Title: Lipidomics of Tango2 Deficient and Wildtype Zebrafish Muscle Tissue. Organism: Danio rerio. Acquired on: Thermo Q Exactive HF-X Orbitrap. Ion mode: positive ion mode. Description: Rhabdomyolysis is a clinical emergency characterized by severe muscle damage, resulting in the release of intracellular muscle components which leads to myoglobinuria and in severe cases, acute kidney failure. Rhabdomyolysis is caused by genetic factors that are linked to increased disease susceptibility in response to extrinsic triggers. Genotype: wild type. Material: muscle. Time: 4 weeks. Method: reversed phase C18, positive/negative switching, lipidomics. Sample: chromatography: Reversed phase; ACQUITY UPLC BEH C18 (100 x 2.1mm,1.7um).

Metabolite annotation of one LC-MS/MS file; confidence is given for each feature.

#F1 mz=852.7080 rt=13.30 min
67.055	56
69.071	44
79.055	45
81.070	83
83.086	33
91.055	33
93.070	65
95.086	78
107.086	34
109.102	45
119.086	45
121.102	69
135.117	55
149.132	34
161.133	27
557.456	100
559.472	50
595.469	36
triacylglycerol; TG 51:7; C54H90O6; [M+NH4]+. Sum composition; the individual chains are not resolved.
Annotated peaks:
- 161.133 C12H17+
- 149.132 C11H17+
- 135.117 C10H15+
- 121.102 C9H13+
- 119.086 C9H11+
- 109.102 C8H13+
- 107.086 C8H11+
- 95.086 C7H11+
- 93.070 C7H9+
- 91.055 C7H7+
- 83.086 C6H11+
- 81.070 C6H9+
- 79.055 C6H7+
- 69.071 C5H9+
- 67.055 C5H7+

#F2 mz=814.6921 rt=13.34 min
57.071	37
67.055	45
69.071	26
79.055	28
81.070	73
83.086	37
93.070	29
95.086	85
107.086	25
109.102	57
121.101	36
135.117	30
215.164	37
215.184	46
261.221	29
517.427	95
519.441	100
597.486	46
triacylglycerol; TG 48:5; C51H88O6; [M+NH4]+.
Annotated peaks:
- 517.427 C33H57O4+
- 135.117 C10H15+
- 121.101 C9H13+
- 109.102 C8H13+
- 107.086 C8H11+
- 95.086 C7H11+
- 93.070 C7H9+
- 83.086 C6H11+
- 81.070 C6H9+
- 79.055 C6H7+
- 69.071 C5H9+
- 67.055 C5H7+
- 57.071 C4H9+

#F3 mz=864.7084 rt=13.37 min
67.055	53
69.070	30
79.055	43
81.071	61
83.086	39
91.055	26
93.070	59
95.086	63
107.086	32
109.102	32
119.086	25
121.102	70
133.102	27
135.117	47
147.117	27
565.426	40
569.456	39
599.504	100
Lipid: TG 52:8 (C55H90O6, [M+NH4]+). Sum composition; the individual chains are not resolved.
Annotated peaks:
- 565.426 C37H57O4+
- 147.117 C11H15+
- 135.117 C10H15+
- 133.102 C10H13+
- 121.102 C9H13+
- 119.086 C9H11+
- 109.102 C8H13+
- 107.086 C8H11+
- 95.086 C7H11+
- 93.070 C7H9+
- 91.055 C7H7+
- 83.086 C6H11+
- 81.071 C6H9+
- 79.055 C6H7+
- 69.070 C5H9+
- 67.055 C5H7+

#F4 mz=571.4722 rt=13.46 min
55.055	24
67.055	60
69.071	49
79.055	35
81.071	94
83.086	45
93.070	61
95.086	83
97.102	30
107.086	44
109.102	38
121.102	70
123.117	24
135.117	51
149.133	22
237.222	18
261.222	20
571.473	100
The ion is C37H63O4+. Estimated probability 0.93.
Annotated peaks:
- 571.473 C37H63O4+ precursor
- 261.222 C18H29O+
- 237.222 C16H29O+
- 149.133 C11H17+
- 135.117 C10H15+
- 123.117 C9H15+
- 121.102 C9H13+
- 109.102 C8H13+
- 107.086 C8H11+
- 97.102 C7H13+
- 95.086 C7H11+
- 93.070 C7H9+
- 83.086 C6H11+
- 81.071 C6H9+
- 79.055 C6H7+
- 69.071 C5H9+
- 67.055 C5H7+
- 55.055 C4H7+

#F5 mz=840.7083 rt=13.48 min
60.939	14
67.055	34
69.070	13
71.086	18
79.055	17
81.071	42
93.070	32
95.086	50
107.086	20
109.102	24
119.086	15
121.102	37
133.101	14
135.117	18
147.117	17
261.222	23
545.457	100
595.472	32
Lipid: TG 50:6 (C53H90O6, [M+NH4]+). Only the total of carbons and double bonds is known.
Annotated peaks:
- 261.222 C18H29O+
- 147.117 C11H15+
- 135.117 C10H15+
- 133.101 C10H13+
- 121.102 C9H13+
- 119.086 C9H11+
- 109.102 C8H13+
- 107.086 C8H11+
- 95.086 C7H11+
- 93.070 C7H9+
- 81.071 C6H9+
- 79.055 C6H7+
- 71.086 C5H11+
- 69.070 C5H9+
- 67.055 C5H7+

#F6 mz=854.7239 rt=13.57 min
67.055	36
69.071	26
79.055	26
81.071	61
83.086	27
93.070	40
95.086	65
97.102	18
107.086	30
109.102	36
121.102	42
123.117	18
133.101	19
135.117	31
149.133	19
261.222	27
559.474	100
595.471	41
Lipid: TG 51:6 (C54H92O6, [M+NH4]+).
Annotated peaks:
- 559.474 C36H63O4+
- 261.222 C18H29O+
- 149.133 C11H17+
- 135.117 C10H15+
- 133.101 C10H13+
- 123.117 C9H15+
- 121.102 C9H13+
- 109.102 C8H13+
- 107.086 C8H11+
- 97.102 C7H13+
- 95.086 C7H11+
- 93.070 C7H9+
- 83.086 C6H11+
- 81.071 C6H9+
- 79.055 C6H7+
- 69.071 C5H9+
- 67.055 C5H7+

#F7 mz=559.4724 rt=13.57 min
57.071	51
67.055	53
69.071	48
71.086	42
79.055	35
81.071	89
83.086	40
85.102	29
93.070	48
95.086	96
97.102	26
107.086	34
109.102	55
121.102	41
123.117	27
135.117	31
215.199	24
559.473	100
Tentative composition C36H63O4+. Estimated probability 0.82.
Annotated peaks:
- 559.473 C36H63O4+ precursor
- 135.117 C10H15+
- 123.117 C9H15+
- 121.102 C9H13+
- 109.102 C8H13+
- 107.086 C8H11+
- 97.102 C7H13+
- 95.086 C7H11+
- 93.070 C7H9+
- 85.102 C6H13+
- 83.086 C6H11+
- 81.071 C6H9+
- 79.055 C6H7+
- 71.086 C5H11+
- 69.071 C5H9+
- 67.055 C5H7+
- 57.071 C4H9+

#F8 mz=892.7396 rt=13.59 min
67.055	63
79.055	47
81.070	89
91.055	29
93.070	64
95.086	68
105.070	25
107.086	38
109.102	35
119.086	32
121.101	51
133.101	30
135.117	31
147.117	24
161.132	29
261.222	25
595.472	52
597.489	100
Level 3: TG 54:8 | C57H94O6 | [M+NH4]+. Sum composition; the individual chains are not resolved.
Annotated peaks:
- 597.489 C39H65O4+
- 261.222 C18H29O+
- 161.132 C12H17+
- 147.117 C11H15+
- 135.117 C10H15+
- 133.101 C10H13+
- 121.101 C9H13+
- 119.086 C9H11+
- 109.102 C8H13+
- 107.086 C8H11+
- 105.070 C8H9+
- 95.086 C7H11+
- 93.070 C7H9+
- 91.055 C7H7+
- 81.070 C6H9+
- 79.055 C6H7+
- 67.055 C5H7+

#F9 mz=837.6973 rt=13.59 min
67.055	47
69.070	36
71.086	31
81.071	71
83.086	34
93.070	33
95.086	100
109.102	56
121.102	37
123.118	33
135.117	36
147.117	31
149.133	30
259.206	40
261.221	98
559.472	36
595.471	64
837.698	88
Tentative composition C54H93O6+.
Annotated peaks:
- 837.698 C54H93O6+ precursor
- 261.221 C18H29O+
- 259.206 C18H27O+
- 149.133 C11H17+
- 147.117 C11H15+
- 135.117 C10H15+
- 123.118 C9H15+
- 121.102 C9H13+
- 109.102 C8H13+
- 95.086 C7H11+
- 93.070 C7H9+
- 83.086 C6H11+
- 81.071 C6H9+
- 71.086 C5H11+
- 69.070 C5H9+
- 67.055 C5H7+

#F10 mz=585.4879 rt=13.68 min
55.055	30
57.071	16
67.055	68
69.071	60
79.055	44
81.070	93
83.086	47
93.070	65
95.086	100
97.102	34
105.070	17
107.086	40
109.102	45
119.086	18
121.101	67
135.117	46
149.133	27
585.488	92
The ion is C38H65O4+. Estimated probability 0.98.
Annotated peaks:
- 585.488 C38H65O4+ precursor
- 149.133 C11H17+
- 135.117 C10H15+
- 121.101 C9H13+
- 119.086 C9H11+
- 109.102 C8H13+
- 107.086 C8H11+
- 105.070 C8H9+
- 97.102 C7H13+
- 95.086 C7H11+
- 93.070 C7H9+
- 83.086 C6H11+
- 81.070 C6H9+
- 79.055 C6H7+
- 69.071 C5H9+
- 67.055 C5H7+
- 57.071 C4H9+
- 55.055 C4H7+

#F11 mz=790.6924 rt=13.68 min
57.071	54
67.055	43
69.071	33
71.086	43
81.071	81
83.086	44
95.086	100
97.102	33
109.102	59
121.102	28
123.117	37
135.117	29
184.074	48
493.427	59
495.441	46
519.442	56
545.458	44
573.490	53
triacylglycerol; TG 46:3; C49H88O6; [M+NH4]+.
Annotated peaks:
- 573.490 C37H65O4+
- 545.458 C35H61O4+
- 519.442 C33H59O4+
- 493.427 C31H57O4+
- 135.117 C10H15+
- 123.117 C9H15+
- 121.102 C9H13+
- 109.102 C8H13+
- 97.102 C7H13+
- 95.086 C7H11+
- 83.086 C6H11+
- 81.071 C6H9+
- 71.086 C5H11+
- 69.071 C5H9+
- 67.055 C5H7+
- 57.071 C4H9+

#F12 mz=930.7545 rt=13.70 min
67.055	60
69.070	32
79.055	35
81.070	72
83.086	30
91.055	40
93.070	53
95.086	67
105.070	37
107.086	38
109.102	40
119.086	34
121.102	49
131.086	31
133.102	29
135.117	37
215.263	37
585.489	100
Tentative composition C60H100NO6+.
Annotated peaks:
- 585.489 C38H65O4+
- 135.117 C10H15+
- 133.102 C10H13+
- 131.086 C10H11+
- 121.102 C9H13+
- 119.086 C9H11+
- 109.102 C8H13+
- 107.086 C8H11+
- 105.070 C8H9+
- 95.086 C7H11+
- 93.070 C7H9+
- 91.055 C7H7+
- 83.086 C6H11+
- 81.070 C6H9+
- 79.055 C6H7+
- 69.070 C5H9+
- 67.055 C5H7+

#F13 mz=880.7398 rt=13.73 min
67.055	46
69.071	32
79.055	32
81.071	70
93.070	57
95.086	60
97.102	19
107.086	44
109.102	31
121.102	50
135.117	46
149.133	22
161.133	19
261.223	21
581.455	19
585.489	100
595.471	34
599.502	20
Lipid: TG 53:7 (C56H94O6, [M+NH4]+). Only the total of carbons and double bonds is known.
Annotated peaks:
- 585.489 C38H65O4+
- 261.223 C18H29O+
- 161.133 C12H17+
- 149.133 C11H17+
- 135.117 C10H15+
- 121.102 C9H13+
- 109.102 C8H13+
- 107.086 C8H11+
- 97.102 C7H13+
- 95.086 C7H11+
- 93.070 C7H9+
- 81.071 C6H9+
- 79.055 C6H7+
- 69.071 C5H9+
- 67.055 C5H7+

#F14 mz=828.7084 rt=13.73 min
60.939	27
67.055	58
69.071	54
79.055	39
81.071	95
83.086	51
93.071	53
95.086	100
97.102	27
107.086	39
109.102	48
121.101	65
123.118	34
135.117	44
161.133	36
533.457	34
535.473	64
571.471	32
[M+NH4]+ of TG 49:5, C52H90O6 (rule-based lipid annotation). Sum composition; the individual chains are not resolved.
Annotated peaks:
- 535.473 C34H63O4+
- 533.457 C34H61O4+
- 161.133 C12H17+
- 135.117 C10H15+
- 123.118 C9H15+
- 121.101 C9H13+
- 109.102 C8H13+
- 107.086 C8H11+
- 97.102 C7H13+
- 95.086 C7H11+
- 93.071 C7H9+
- 83.086 C6H11+
- 81.071 C6H9+
- 79.055 C6H7+
- 69.071 C5H9+
- 67.055 C5H7+

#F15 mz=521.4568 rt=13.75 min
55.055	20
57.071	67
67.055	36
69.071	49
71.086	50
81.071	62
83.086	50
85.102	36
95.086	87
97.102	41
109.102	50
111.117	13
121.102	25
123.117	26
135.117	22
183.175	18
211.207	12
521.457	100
The ion is C33H61O4+. Likely class: Glycerolipids. Estimated probability 0.99.
Annotated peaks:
- 521.457 C33H61O4+ precursor
- 211.207 C14H27O+
- 183.175 C12H23O+
- 135.117 C10H15+
- 123.117 C9H15+
- 121.102 C9H13+
- 111.117 C8H15+
- 109.102 C8H13+
- 97.102 C7H13+
- 95.086 C7H11+
- 85.102 C6H13+
- 83.086 C6H11+
- 81.071 C6H9+
- 71.086 C5H11+
- 69.071 C5H9+
- 67.055 C5H7+
- 57.071 C4H9+
- 55.055 C4H7+

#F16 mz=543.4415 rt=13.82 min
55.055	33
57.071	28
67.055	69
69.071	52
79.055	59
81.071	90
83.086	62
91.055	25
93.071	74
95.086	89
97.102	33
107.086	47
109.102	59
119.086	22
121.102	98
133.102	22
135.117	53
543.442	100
The ion is C35H59O4+. Estimated probability 0.99.
Annotated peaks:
- 543.442 C35H59O4+ precursor
- 135.117 C10H15+
- 133.102 C10H13+
- 121.102 C9H13+
- 119.086 C9H11+
- 109.102 C8H13+
- 107.086 C8H11+
- 97.102 C7H13+
- 95.086 C7H11+
- 93.071 C7H9+
- 91.055 C7H7+
- 83.086 C6H11+
- 81.071 C6H9+
- 79.055 C6H7+
- 69.071 C5H9+
- 67.055 C5H7+
- 57.071 C4H9+
- 55.055 C4H7+

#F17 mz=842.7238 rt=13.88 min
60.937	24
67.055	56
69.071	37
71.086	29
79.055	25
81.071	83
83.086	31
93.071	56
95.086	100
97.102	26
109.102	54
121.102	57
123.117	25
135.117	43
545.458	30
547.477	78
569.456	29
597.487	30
triacylglycerol; TG 50:5; C53H92O6; [M+NH4]+.
Annotated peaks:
- 547.477 C35H63O4+
- 545.458 C35H61O4+
- 135.117 C10H15+
- 123.117 C9H15+
- 121.102 C9H13+
- 109.102 C8H13+
- 97.102 C7H13+
- 95.086 C7H11+
- 93.071 C7H9+
- 83.086 C6H11+
- 81.071 C6H9+
- 79.055 C6H7+
- 71.086 C5H11+
- 69.071 C5H9+
- 67.055 C5H7+

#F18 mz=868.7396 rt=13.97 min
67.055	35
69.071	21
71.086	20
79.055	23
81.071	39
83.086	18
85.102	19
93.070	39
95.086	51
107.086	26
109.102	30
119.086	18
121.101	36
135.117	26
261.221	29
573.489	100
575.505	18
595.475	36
Lipid: TG 52:6 (C55H94O6, [M+NH4]+).
Annotated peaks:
- 595.475 C39H63O4+
- 575.505 C37H67O4+
- 573.489 C37H65O4+
- 135.117 C10H15+
- 121.101 C9H13+
- 119.086 C9H11+
- 109.102 C8H13+
- 107.086 C8H11+
- 95.086 C7H11+
- 93.070 C7H9+
- 85.102 C6H13+
- 83.086 C6H11+
- 81.071 C6H9+
- 79.055 C6H7+
- 71.086 C5H11+
- 69.071 C5H9+
- 67.055 C5H7+

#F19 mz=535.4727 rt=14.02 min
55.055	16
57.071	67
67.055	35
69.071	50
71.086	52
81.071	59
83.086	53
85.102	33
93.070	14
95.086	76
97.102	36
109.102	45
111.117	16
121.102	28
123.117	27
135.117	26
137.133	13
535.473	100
The ion is C34H63O4+. Estimated probability 1.00.
Annotated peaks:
- 535.473 C34H63O4+ precursor
- 137.133 C10H17+
- 135.117 C10H15+
- 123.117 C9H15+
- 121.102 C9H13+
- 111.117 C8H15+
- 109.102 C8H13+
- 97.102 C7H13+
- 95.086 C7H11+
- 93.070 C7H9+
- 85.102 C6H13+
- 83.086 C6H11+
- 81.071 C6H9+
- 71.086 C5H11+
- 69.071 C5H9+
- 67.055 C5H7+
- 57.071 C4H9+
- 55.055 C4H7+

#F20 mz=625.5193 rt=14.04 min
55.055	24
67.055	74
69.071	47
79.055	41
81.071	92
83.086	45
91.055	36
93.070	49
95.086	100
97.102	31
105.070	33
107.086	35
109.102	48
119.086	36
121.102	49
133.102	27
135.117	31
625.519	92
The ion is C41H69O4+. Estimated probability 0.94.
Annotated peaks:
- 625.519 C41H69O4+ precursor
- 135.117 C10H15+
- 133.102 C10H13+
- 121.102 C9H13+
- 119.086 C9H11+
- 109.102 C8H13+
- 107.086 C8H11+
- 105.070 C8H9+
- 97.102 C7H13+
- 95.086 C7H11+
- 93.070 C7H9+
- 91.055 C7H7+
- 83.086 C6H11+
- 81.071 C6H9+
- 79.055 C6H7+
- 69.071 C5H9+
- 67.055 C5H7+
- 55.055 C4H7+
